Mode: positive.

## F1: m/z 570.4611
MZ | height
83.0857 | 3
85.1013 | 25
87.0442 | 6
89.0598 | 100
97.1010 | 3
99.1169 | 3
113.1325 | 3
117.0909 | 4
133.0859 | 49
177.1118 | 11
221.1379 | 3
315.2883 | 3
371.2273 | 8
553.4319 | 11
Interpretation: C29H64NO9+; most likely C29H60O9 as [M+NH4]+. No structure assigned. Estimated probability 0.98. It comes off at 6.6 min.
Structure candidates for C29H60O9 [M+NH4]+, most likely first: CCCCCCCCCCCCCOCCOCCOCCOCCOCCOCCOCCOCCO (30%); CC(C)CCCCCCCCCCOCCOCCOCCOCCOCCOCCOCCOCCO (7%); not listed (63%)

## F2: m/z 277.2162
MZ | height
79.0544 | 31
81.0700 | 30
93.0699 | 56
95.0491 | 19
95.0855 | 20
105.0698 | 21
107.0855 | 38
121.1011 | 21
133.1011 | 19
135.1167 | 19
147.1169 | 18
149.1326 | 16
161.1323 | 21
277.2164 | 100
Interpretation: Ion formula C18H29O2+; adduct and structure open. Possibly formed in the source. Estimated probability 1.00. It comes off at 6.2 min.

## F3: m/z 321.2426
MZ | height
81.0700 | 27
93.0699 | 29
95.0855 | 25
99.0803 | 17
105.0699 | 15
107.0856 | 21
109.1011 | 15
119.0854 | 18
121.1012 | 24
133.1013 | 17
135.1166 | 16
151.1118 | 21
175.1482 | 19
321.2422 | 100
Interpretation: Ion formula C20H33O3+; adduct and structure open. Estimated probability 1.00. It comes off at 6.1 min.

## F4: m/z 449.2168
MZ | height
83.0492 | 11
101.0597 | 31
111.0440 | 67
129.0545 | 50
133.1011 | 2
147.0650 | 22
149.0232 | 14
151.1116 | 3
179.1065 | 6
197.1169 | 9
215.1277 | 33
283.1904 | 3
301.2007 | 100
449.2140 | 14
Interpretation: Ion formula probably C24H33O8+. Estimated probability 0.83. It comes off at 6.0 min.

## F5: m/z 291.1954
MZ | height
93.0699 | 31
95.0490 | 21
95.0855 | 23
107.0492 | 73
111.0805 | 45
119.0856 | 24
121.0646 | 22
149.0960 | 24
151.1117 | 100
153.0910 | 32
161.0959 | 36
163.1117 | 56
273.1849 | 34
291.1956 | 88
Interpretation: Ion formula C18H27O3+; adduct and structure open. Estimated probability 1.00. It comes off at 6.6 min.

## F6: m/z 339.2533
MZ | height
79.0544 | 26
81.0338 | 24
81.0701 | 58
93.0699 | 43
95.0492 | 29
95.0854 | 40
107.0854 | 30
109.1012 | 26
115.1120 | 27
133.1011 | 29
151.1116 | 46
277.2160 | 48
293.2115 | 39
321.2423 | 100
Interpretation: C20H35O4+; most likely C20H34O4 as [M+H]+. No structure assigned. Estimated probability 0.89. It comes off at 6.2 min.

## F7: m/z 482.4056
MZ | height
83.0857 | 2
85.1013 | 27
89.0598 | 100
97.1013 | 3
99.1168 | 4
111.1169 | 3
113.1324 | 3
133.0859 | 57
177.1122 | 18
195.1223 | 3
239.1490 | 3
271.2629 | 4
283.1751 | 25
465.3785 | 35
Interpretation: C25H56NO7+; most likely C25H52O7 as [M+NH4]+. No structure assigned. Estimated probability 0.99. It comes off at 6.6 min.
Structure candidates for C25H52O7 [M+NH4]+, most likely first: CCCCCCCCCCCCCOCCOCCOCCOCCOCCOCCO (30%); CC(C)CCCCCCCCCCOCCOCCOCCOCCOCCOCCO (9%); not listed (61%)

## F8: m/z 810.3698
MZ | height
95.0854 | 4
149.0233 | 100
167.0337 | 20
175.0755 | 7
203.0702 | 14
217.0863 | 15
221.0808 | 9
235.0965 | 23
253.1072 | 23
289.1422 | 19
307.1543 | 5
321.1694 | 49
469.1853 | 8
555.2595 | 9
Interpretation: Unknown. It comes off at 6.5 min.

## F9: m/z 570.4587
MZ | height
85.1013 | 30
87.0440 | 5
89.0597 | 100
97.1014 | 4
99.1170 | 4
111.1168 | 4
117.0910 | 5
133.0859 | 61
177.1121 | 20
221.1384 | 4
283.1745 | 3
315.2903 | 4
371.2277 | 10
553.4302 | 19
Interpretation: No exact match. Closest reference: Polidocanol, CCCCCCCCCCCCOCCOCCOCCOCCOCCOCCOCCOCCOCCO ([M+NH4]+ 600.4681), shifted by -30.0106 (-CH2O). (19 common, 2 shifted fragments) Formula C29H60O9, [M+NH4]+. The scaffold is a hypothesis. It comes off at 6.5 min.

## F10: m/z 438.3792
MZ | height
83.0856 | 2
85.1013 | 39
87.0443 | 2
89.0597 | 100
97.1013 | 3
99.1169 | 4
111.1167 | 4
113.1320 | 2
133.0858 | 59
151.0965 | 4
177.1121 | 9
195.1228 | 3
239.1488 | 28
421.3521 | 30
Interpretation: C23H52NO6+; most likely C23H48O6 as [M+NH4]+. No structure assigned. Estimated probability 0.99. It comes off at 6.5 min.
Structure candidates for C23H48O6 [M+NH4]+, most likely first: 2-[2-[2-[2-(2-tridecoxyethoxy)ethoxy]ethoxy]ethoxy]ethanol, CCCCCCCCCCCCCOCCOCCOCCOCCOCCO (30%); not listed (70%)

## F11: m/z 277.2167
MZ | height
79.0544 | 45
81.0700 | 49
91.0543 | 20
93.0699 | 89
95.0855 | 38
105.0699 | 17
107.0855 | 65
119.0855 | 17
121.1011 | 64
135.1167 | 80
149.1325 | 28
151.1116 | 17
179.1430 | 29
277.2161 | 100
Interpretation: Ion formula C18H29O2+; adduct and structure open. Estimated probability 1.00. It comes off at 6.0 min.

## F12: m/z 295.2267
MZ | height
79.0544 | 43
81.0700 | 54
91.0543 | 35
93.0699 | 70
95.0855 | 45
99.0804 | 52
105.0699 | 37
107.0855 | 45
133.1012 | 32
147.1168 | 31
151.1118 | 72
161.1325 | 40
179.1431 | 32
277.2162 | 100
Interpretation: Ion formula C18H31O3+; adduct and structure open. Estimated probability 1.00. It comes off at 6.1 min.

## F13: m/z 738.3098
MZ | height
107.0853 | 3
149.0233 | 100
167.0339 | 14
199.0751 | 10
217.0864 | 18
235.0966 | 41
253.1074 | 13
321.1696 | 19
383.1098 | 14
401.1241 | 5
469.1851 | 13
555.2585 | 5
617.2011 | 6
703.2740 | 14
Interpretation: Not annotated. It comes off at 6.5 min.

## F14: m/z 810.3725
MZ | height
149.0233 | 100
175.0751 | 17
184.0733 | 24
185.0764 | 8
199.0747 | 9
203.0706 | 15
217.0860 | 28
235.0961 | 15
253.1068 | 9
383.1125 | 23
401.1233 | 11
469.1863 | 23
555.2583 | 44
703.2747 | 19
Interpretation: Unassigned. It comes off at 6.7 min.

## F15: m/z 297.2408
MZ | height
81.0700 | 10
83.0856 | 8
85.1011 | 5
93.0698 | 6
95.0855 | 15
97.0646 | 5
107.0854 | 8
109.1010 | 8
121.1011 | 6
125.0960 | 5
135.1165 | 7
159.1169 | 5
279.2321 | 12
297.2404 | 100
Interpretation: Level 3: C18H32O3 | [M+H]+ | FA 18:2;O or isomer. It comes off at 6.7 min.

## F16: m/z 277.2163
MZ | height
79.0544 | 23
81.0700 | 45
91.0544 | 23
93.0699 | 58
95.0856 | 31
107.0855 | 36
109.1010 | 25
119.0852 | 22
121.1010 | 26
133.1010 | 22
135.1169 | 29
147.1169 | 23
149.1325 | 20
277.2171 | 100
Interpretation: Ion formula C18H29O2+; adduct and structure open. Estimated probability 1.00. It comes off at 6.5 min.

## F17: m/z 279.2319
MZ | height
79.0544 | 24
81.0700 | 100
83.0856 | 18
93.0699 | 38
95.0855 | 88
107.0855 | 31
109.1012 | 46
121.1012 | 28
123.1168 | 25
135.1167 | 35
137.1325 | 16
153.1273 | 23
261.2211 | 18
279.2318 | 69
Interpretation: Ion formula C18H31O2+; adduct and structure open. Likely class: Fatty Acyls. Estimated probability 1.00. It comes off at 6.4 min.

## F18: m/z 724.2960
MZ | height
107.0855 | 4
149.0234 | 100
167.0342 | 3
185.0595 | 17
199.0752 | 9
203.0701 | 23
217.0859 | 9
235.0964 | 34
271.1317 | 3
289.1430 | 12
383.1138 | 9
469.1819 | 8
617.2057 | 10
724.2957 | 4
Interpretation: No confident match or formula. It comes off at 6.3 min.

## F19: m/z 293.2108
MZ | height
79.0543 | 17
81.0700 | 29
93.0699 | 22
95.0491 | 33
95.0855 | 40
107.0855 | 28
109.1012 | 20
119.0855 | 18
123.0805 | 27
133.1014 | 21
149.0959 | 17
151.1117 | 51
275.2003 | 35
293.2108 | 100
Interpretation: Ion formula C18H29O3+; adduct and structure open. Estimated probability 1.00. It comes off at 6.0 min.

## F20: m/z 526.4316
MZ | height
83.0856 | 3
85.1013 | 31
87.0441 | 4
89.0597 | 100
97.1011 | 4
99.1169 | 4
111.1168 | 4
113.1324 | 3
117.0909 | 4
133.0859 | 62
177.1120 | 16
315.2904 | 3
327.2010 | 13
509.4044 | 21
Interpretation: C27H60NO8+; most likely C27H56O8 as [M+NH4]+. No structure assigned. Estimated probability 0.96. It comes off at 6.5 min.
Structure candidates for C27H56O8 [M+NH4]+, most likely first: CCCCCCCCCCCCCOCCOCCOCCOCCOCCOCCOCCO (19%); CCCCCCCCCCCC(C)OCCOCCOCCOCCOCCOCCOCCO (in silico) (10%); not listed (71%)

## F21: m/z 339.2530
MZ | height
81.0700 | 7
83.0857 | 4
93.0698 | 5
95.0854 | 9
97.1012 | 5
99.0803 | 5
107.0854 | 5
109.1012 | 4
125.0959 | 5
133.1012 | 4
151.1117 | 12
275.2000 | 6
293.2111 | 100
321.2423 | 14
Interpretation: Ion formula C20H35O4+; adduct and structure open. Estimated probability 1.00. It comes off at 6.7 min.

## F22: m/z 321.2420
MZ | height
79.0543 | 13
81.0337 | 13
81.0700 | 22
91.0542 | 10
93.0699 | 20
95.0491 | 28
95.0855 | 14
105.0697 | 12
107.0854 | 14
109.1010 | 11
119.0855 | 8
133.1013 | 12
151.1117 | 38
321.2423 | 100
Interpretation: Ion formula C20H33O3+; adduct and structure open. Estimated probability 1.00. It comes off at 6.2 min.

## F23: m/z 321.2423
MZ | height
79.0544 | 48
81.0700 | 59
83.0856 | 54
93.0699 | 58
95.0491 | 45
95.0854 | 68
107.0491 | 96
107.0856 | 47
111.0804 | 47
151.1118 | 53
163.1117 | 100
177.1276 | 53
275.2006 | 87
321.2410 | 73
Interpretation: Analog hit: FA 18:2;O3 | [M+H-2H2O]+ | delta +28.0313 | +C2H4. 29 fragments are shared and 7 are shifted. Ion formula C20H33O3+. Most simply C2H4 more (chain two carbons longer, or two methyls), position undetermined. The formula is firmer than the structure. It comes off at 6.0 min.

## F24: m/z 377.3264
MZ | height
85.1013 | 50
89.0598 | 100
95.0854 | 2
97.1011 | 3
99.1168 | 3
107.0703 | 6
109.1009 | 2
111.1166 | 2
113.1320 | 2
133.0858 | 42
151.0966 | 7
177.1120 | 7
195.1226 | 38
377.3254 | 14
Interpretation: C21H45O5+; most likely C21H44O5 as [M+H]+. No structure assigned. Estimated probability 0.99. It comes off at 6.6 min.
Structure candidates for C21H44O5 [M+H]+, most likely first: 2-[2-[2-(2-tridecoxyethoxy)ethoxy]ethoxy]ethanol, CCCCCCCCCCCCCOCCOCCOCCOCCO (43%); 2-[2-[2-[2-(11-methyldodecoxy)ethoxy]ethoxy]ethoxy]ethanol, CC(C)CCCCCCCCCCOCCOCCOCCOCCO (5%); not listed (52%)

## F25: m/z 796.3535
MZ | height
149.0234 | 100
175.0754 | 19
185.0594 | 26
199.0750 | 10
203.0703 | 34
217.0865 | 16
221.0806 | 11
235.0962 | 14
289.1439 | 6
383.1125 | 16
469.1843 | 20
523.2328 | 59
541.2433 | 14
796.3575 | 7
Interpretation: Unassigned. It comes off at 6.5 min.

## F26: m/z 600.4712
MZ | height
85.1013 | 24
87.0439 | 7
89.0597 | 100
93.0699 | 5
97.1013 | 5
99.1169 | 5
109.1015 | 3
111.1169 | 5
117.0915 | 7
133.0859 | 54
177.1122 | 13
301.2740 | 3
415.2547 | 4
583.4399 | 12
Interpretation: C30H62O10, [M+NH4]+: Polidocanol or an isomer (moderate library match). C(COCCOCCOCCOCCCCCCCCCCCC)OCCOCCOCCOCCOCCO Branching and double-bond position are not determined by this spectrum. It comes off at 6.3 min.

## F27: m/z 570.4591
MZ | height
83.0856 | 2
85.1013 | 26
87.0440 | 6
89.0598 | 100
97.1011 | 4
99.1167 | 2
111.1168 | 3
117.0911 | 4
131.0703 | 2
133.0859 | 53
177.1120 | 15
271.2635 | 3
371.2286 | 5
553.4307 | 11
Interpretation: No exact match. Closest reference: Polidocanol, CCCCCCCCCCCCOCCOCCOCCOCCOCCOCCOCCOCCOCCO ([M+NH4]+ 600.4681), shifted by -30.0106 (-CH2O). (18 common, 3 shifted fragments) Ion C29H64NO9+, neutral C29H60O9. The formula is firmer than the structure. It comes off at 6.7 min.

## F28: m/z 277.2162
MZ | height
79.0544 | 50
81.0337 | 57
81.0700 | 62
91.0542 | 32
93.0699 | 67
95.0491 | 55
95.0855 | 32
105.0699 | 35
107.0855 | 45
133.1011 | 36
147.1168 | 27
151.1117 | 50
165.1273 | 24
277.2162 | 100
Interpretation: Ion formula C18H29O2+; adduct and structure open. Possibly formed in the source. Estimated probability 1.00. It comes off at 6.1 min.

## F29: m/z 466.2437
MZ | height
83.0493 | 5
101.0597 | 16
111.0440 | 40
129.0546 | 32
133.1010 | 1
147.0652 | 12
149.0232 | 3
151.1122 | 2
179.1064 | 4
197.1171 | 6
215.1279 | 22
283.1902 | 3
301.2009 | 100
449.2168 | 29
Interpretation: C24H36NO8+; most likely C24H32O8 as [M+NH4]+. No structure assigned. Estimated probability 0.93. It comes off at 6.0 min.

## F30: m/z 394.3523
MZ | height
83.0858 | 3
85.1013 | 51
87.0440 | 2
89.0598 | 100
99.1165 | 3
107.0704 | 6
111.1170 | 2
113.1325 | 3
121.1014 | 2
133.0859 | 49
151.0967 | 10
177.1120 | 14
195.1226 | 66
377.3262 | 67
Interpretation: C21H48NO5+; most likely C21H44O5 as [M+NH4]+. No structure assigned. Estimated probability 0.99. It comes off at 6.5 min.
Structure candidates for C21H44O5 [M+NH4]+, most likely first: 2-[2-[2-(2-tridecoxyethoxy)ethoxy]ethoxy]ethanol, CCCCCCCCCCCCCOCCOCCOCCOCCO (39%); 2-[2-[2-[2-(11-methyldodecoxy)ethoxy]ethoxy]ethoxy]ethanol, CC(C)CCCCCCCCCCOCCOCCOCCOCCO (11%); CCCCCCCCCC(C)CCOCCOCCOCCOCCO (in silico) (3%); not listed (47%)

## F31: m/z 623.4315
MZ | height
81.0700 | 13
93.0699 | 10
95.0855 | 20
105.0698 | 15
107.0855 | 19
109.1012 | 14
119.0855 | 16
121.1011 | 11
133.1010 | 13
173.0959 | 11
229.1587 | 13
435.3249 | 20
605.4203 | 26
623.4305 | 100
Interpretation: Ion formula C39H59O6+; adduct and structure open. Estimated probability 0.96. It comes off at 6.7 min.

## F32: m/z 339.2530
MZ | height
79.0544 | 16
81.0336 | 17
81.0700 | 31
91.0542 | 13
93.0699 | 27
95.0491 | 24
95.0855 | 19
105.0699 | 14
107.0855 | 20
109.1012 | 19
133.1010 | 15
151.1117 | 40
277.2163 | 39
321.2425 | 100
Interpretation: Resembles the [M+H]+ spectrum of FA 18:3;O (m/z 295.2268); the precursor differs by +C2H4O. (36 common, 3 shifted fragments) Formula C20H34O4, [M+H]+. The scaffold is a hypothesis. It comes off at 6.1 min.

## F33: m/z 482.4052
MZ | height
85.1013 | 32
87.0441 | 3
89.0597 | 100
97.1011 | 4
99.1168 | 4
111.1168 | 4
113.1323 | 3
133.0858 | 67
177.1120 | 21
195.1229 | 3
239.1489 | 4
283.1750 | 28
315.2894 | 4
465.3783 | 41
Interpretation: C25H56NO7+; most likely C25H52O7 as [M+NH4]+. No structure assigned. Estimated probability 0.99. It comes off at 6.5 min.
Structure candidates for C25H52O7 [M+NH4]+, most likely first: CCCCCCCCCCCCCOCCOCCOCCOCCOCCOCCO (30%); CC(C)CCCCCCCCCCOCCOCCOCCOCCOCCOCCO (9%); not listed (61%)

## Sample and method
Source given for the study: Homo sapiens
MS platform: Q Exactive
Material: surface swab
Setting: house
Extract: ethanol
Title: Homechem LCMS data
Keywords: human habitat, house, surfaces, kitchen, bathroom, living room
